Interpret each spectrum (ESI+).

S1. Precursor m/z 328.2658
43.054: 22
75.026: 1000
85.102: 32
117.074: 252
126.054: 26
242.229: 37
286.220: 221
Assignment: Not annotated. RT = 207 s

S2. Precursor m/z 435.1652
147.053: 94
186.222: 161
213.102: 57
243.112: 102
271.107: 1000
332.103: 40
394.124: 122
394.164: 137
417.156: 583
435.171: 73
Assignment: The precursor loses H2O (water) to 417.156. Tentative: Tryptoquivaline Q (C23H22N4O5, [M+H]+), c1nc2ccccc2c(=O)n1C(CC1(O)c2ccccc2N2C(=O)C(C)(C)NC21)C(=O)O, or a close isomer. RT = 248 s

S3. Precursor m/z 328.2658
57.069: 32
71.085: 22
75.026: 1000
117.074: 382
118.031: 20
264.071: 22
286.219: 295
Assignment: No confident match or formula. RT = 217 s

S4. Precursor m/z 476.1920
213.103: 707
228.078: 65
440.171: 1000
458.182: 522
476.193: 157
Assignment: Main product ions: 440.171 C25H22N5O3+, 213.103 C13H13N2O+. Ion C25H26N5O5+, likely [M+H]+ of C25H25N5O5; structure open. RT = 275 s.
Structure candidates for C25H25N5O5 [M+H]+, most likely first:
- CC1(C)NC2N(C1=O)c1ccccc1C2(O)CC1C(=O)NC(C)(O)c2nc3ccccc3c(=O)n21 (in silico) 0.19
- other 0.81

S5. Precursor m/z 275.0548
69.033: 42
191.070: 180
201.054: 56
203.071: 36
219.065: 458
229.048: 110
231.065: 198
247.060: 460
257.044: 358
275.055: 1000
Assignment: Assigned ions: 257.044 C14H9O5+, 247.060 C13H11O5+, 219.065 C12H11O4+. Ion formula probably C14H11O6+. RT = 203 s

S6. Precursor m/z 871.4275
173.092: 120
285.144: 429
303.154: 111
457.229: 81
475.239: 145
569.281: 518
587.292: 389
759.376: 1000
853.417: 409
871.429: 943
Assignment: Assigned ions: 853.417 C39H61N6O15+, 587.292 C26H43N4O11+, 285.144 C13H21N2O5+, 173.092 C7H13N2O3+. Ion C39H63N6O16+, likely [M+H]+ of C39H62N6O16; structure open. RT = 210 s.
Structure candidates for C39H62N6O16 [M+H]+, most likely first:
- CC(=O)NC(CCCN(O)C(=O)C=C(C)CCOC(=O)C(CCCN(O)C(=O)C=C(C)CCOC(=O)C(CCCN(O)C(=O)C=C(C)CCO)NC(C)=O)NC(C)=O)C(=O)O (in silico) 0.22
- other 0.78

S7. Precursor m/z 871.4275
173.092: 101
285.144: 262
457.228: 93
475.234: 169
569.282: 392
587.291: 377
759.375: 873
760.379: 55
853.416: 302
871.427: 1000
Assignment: Fragment formulas: 853.416 C39H61N6O15+, 759.375 C33H55N6O14+, 569.282 C26H41N4O10+. Ion C39H63N6O16+, likely [M+H]+ of C39H62N6O16; structure open. RT = 213 s.
Structure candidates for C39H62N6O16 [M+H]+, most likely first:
- CC(=O)NC(CCCN(O)C(=O)C=C(C)CCOC(=O)C(CCCN(O)C(=O)C=C(C)CCOC(=O)C(CCCN(O)C(=O)C=C(C)CCO)NC(C)=O)NC(C)=O)C(=O)O (in silico) 0.22
- other 0.78

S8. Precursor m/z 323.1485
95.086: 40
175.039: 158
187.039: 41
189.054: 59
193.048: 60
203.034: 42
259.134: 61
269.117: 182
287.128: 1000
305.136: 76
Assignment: Main product ions: 287.128 C17H19O4+, 269.117 C17H17O3+, 189.054 C11H9O3+, 175.039 C10H7O3+. Ion C17H23O6+, likely [M+H]+ of C17H22O6; structure open. RT = 241 s

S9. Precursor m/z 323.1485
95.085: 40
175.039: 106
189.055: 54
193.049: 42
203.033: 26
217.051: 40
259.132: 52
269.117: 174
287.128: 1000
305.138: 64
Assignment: Fragment formulas: 287.128 C17H19O4+, 269.117 C17H17O3+, 175.039 C10H7O3+. Ion C17H23O6+, likely [M+H]+ of C17H22O6; structure open. RT = 238 s

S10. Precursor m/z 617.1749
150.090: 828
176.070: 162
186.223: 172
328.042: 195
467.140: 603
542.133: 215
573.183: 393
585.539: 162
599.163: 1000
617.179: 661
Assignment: Ion C22H27F2N8O11+; neutral C22H26F2N8O11, RDBE 13; structure open. RT = 220 s

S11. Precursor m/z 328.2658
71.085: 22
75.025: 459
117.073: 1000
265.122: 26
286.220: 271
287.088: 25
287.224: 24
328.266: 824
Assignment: Not annotated. RT = 249 s

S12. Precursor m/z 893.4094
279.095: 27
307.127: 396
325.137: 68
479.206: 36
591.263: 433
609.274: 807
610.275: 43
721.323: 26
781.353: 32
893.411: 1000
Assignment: Ion C39H62N6NaO16+, likely [M+Na]+ of C39H62N6O16; structure open. RT = 211 s.
Structure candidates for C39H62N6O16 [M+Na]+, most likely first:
- CC(=O)NC(CCCN(O)C(=O)C=C(C)CCOC(=O)C(CCCN(O)C(=O)C=C(C)CCOC(=O)C(CCCN(O)C(=O)C=C(C)CCO)NC(C)=O)NC(C)=O)C(=O)O (in silico) 0.22
- other 0.78

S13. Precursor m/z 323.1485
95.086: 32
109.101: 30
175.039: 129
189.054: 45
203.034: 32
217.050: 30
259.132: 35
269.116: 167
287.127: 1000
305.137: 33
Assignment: Fragments: 287.127 C17H19O4+, 269.116 C17H17O3+. Ion C17H23O6+, likely [M+H]+ of C17H22O6; structure open. RT = 237 s

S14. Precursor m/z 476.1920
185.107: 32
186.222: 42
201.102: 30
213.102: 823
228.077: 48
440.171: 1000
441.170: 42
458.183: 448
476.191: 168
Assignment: Fragment formulas: 440.171 C25H22N5O3+, 228.077 C12H10N3O2+, 213.102 C13H13N2O+. Ion C25H26N5O5+, likely [M+H]+ of C25H25N5O5; structure open. RT = 272 s.
Structure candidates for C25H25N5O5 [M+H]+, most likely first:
- CC1(C)NC2N(C1=O)c1ccccc1C2(O)CC1C(=O)NC(C)(O)c2nc3ccccc3c(=O)n21 (in silico) 0.19
- other 0.81

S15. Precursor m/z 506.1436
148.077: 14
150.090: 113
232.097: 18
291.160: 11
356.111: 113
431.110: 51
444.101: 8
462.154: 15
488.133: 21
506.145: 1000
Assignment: Fragment formulas: 462.154 C18H22FN9O3P+, 148.077 C6H11FNO2+. C19H22FN9O5P+ fits the precursor and fragments; [M+H]+ of C19H21FN9O5P. Structure not assigned. RT = 242 s

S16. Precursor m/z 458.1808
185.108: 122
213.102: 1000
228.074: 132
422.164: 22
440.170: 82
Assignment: Fragments: 440.170 C25H22N5O3+, 213.102 C13H13N2O+, 185.108 C12H13N2+. Composition C25H24N5O4+; not identified further. Likely class: Diazanaphthalenes. RT = 274 s

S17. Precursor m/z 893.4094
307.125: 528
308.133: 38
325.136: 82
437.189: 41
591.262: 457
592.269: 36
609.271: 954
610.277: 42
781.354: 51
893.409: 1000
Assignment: Ion C39H62N6NaO16+, likely [M+Na]+ of C39H62N6O16; structure open. RT = 213 s.
Structure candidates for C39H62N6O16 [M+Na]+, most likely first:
- CC(=O)NC(CCCN(O)C(=O)C=C(C)CCOC(=O)C(CCCN(O)C(=O)C=C(C)CCOC(=O)C(CCCN(O)C(=O)C=C(C)CCO)NC(C)=O)NC(C)=O)C(=O)O (in silico) 0.22
- other 0.78

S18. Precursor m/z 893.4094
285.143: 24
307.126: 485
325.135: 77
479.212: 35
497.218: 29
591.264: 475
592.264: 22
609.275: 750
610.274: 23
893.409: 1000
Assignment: Ion C39H62N6NaO16+, likely [M+Na]+ of C39H62N6O16; structure open. RT = 207 s.
Structure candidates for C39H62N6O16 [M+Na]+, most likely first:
- CC(=O)NC(CCCN(O)C(=O)C=C(C)CCOC(=O)C(CCCN(O)C(=O)C=C(C)CCOC(=O)C(CCCN(O)C(=O)C=C(C)CCO)NC(C)=O)NC(C)=O)C(=O)O (in silico) 0.22
- other 0.78

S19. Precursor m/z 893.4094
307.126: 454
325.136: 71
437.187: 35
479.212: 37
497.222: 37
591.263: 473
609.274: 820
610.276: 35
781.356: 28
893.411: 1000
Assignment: Peaks explained: 325.136 C13H22N2NaO6+, 307.126 C13H20N2NaO5+. Ion C39H62N6NaO16+, likely [M+Na]+ of C39H62N6O16; structure open. RT = 210 s.
Structure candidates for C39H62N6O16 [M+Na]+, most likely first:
- CC(=O)NC(CCCN(O)C(=O)C=C(C)CCOC(=O)C(CCCN(O)C(=O)C=C(C)CCOC(=O)C(CCCN(O)C(=O)C=C(C)CCO)NC(C)=O)NC(C)=O)C(=O)O (in silico) 0.22
- other 0.78

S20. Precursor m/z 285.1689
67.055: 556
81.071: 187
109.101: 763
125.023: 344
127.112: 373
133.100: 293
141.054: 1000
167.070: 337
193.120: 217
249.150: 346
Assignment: Peaks explained: 167.070 C9H11O3+, 141.054 C7H9O3+, 127.112 C8H15O+, 125.023 C6H5O3+, 109.101 C8H13+, 67.055 C5H7+. Ion C15H25O5+, likely [M+H]+ of C15H24O5; structure open. RT = 224 s.
Structure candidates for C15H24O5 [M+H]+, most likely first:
- 6-(2,9-dihydroxynonyl)-4-hydroxy-3-methyl-2H-pyran-2-one, Cc1c(O)cc(CC(O)CCCCCCCO)oc1=O 0.14
- other 0.86

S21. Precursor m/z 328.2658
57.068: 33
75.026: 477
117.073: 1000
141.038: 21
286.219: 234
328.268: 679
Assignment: Unassigned. RT = 243 s

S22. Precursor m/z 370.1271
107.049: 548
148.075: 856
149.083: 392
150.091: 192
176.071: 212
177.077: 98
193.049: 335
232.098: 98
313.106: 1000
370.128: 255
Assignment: Main product ions: 313.106 C18H17O5+, 193.049 C10H9O4+, 148.075 C9H10NO+, 107.049 C7H7O+. Composition C20H20NO6+; not identified further. RT = 268 s

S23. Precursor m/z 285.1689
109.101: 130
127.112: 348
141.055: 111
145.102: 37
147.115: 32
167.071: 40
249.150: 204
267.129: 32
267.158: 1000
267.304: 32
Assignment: Ion C15H25O5+, likely [M+H]+ of C15H24O5; structure open. RT = 224 s.
Structure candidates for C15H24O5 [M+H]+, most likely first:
- 6-(2,9-dihydroxynonyl)-4-hydroxy-3-methyl-2H-pyran-2-one, Cc1c(O)cc(CC(O)CCCCCCCO)oc1=O 0.23
- other 0.77

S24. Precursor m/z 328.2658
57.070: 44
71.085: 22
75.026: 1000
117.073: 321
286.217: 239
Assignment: Unassigned. RT = 268 s

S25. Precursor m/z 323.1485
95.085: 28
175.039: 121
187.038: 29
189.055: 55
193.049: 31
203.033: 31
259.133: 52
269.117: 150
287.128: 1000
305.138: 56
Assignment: Fragment formulas: 305.138 C17H21O5+, 287.128 C17H19O4+, 269.117 C17H17O3+, 175.039 C10H7O3+. Ion C17H23O6+, likely [M+H]+ of C17H22O6; structure open. RT = 238 s

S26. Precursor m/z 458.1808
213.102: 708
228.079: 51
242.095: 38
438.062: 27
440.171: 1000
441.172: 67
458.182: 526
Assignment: Composition C25H24N5O4+; not identified further. RT = 274 s

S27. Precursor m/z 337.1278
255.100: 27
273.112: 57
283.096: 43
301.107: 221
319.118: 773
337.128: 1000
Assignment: Main product ions: 319.118 C17H19O6+, 301.107 C17H17O5+, 283.096 C17H15O4+, 273.112 C16H17O4+. Ion C17H21O7+, likely [M+H]+ of C17H20O7; structure open. RT = 235 s

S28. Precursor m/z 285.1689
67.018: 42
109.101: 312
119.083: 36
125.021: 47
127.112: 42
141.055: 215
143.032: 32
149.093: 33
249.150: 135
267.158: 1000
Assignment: Fragment formulas: 267.158 C15H23O4+, 141.055 C7H9O3+, 109.101 C8H13+, 67.018 C4H3O+. Ion C15H25O5+, likely [M+H]+ of C15H24O5; structure open. RT = 214 s.
Structure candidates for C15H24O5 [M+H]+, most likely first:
- 6-(2,9-dihydroxynonyl)-4-hydroxy-3-methyl-2H-pyran-2-one, Cc1c(O)cc(CC(O)CCCCCCCO)oc1=O 0.23
- other 0.77

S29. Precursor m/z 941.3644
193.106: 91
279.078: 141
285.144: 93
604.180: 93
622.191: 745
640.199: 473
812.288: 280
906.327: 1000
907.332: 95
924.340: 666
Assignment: Unassigned. RT = 206 s

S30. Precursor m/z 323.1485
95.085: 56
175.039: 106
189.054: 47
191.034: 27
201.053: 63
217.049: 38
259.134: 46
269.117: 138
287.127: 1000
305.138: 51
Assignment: Fragments: 287.127 C17H19O4+, 269.117 C17H17O3+, 175.039 C10H7O3+, 95.085 C7H11+. Ion C17H23O6+, likely [M+H]+ of C17H22O6; structure open. RT = 244 s

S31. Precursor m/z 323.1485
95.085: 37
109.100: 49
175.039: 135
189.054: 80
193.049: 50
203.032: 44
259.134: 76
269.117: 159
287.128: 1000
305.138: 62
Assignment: Peaks explained: 287.128 C17H19O4+, 269.117 C17H17O3+, 175.039 C10H7O3+. Ion C17H23O6+, likely [M+H]+ of C17H22O6; structure open. RT = 242 s

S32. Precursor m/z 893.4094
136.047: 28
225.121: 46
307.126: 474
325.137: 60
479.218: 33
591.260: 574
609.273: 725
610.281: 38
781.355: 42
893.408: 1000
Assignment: Main product ions: 307.126 C13H20N2NaO5+, 225.121 C9H18N2NaO3+. Ion C39H62N6NaO16+, likely [M+Na]+ of C39H62N6O16; structure open. RT = 214 s.
Structure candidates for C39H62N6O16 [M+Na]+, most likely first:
- CC(=O)NC(CCCN(O)C(=O)C=C(C)CCOC(=O)C(CCCN(O)C(=O)C=C(C)CCOC(=O)C(CCCN(O)C(=O)C=C(C)CCO)NC(C)=O)NC(C)=O)C(=O)O (in silico) 0.22
- other 0.78

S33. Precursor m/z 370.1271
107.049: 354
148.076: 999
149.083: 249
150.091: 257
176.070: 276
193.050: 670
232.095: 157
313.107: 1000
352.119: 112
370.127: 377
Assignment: Peaks explained: 313.107 C18H17O5+, 193.050 C10H9O4+, 148.076 C9H10NO+. Composition C20H20NO6+; not identified further. RT = 270 s

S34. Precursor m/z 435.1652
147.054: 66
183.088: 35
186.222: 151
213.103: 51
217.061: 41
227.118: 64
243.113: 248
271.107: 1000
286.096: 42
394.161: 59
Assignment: Main product ions: 271.107 C15H15N2O3+, 243.113 C14H15N2O2+, 227.118 C14H15N2O+, 217.061 C11H9N2O3+, 147.054 C8H7N2O+. Level 3: C23H22N4O5 | [M+H]+ | Tryptoquivaline Q or isomer | CC1(C)NC2N(C1=O)c1ccccc1C2(O)CC(C(=O)O)n1cnc2ccccc2c1=O. RT = 248 s

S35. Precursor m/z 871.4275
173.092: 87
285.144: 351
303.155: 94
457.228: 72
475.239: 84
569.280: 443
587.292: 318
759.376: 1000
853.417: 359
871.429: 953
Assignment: Ion C39H63N6O16+, likely [M+H]+ of C39H62N6O16; structure open. RT = 209 s.
Structure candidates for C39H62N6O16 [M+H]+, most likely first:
- CC(=O)NC(CCCN(O)C(=O)C=C(C)CCOC(=O)C(CCCN(O)C(=O)C=C(C)CCOC(=O)C(CCCN(O)C(=O)C=C(C)CCO)NC(C)=O)NC(C)=O)C(=O)O (in silico) 0.22
- other 0.78

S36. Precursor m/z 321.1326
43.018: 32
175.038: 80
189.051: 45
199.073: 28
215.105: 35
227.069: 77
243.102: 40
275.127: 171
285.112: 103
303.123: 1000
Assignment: Main product ions: 303.123 C17H19O5+, 285.112 C17H17O4+, 275.127 C16H19O4+, 175.038 C10H7O3+. Ion C17H21O6+, likely [M+H]+ of C17H20O6; structure open. RT = 243 s.
Structure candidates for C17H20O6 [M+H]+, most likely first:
- CC(CO)C1CCC2=Cc3c(cc(CC(=O)O)oc3=O)OC2C1 0.21
- mycophenolic acid, COc1c(C)c2c(c(O)c1CC=C(C)CCC(=O)O)C(=O)OC2 0.20
- CC(=CCc1c(O)c2c(c(C)c1CO)COC2=O)CCC(=O)O 0.07
- other 0.52

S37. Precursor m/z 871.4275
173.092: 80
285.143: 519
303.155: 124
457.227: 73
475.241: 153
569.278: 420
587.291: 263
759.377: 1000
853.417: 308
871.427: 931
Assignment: Fragment formulas: 853.417 C39H61N6O15+, 303.155 C13H23N2O6+, 285.143 C13H21N2O5+, 173.092 C7H13N2O3+. Ion C39H63N6O16+, likely [M+H]+ of C39H62N6O16; structure open. RT = 214 s.
Structure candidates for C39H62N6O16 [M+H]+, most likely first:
- CC(=O)NC(CCCN(O)C(=O)C=C(C)CCOC(=O)C(CCCN(O)C(=O)C=C(C)CCOC(=O)C(CCCN(O)C(=O)C=C(C)CCO)NC(C)=O)NC(C)=O)C(=O)O (in silico) 0.22
- other 0.78

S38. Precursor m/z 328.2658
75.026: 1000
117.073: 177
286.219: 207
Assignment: Unassigned. RT = 246 s

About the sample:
Sample origin: Penicillium atrosanguineum
Acquired on: 6545 Q-TOF LC/MS
Preparation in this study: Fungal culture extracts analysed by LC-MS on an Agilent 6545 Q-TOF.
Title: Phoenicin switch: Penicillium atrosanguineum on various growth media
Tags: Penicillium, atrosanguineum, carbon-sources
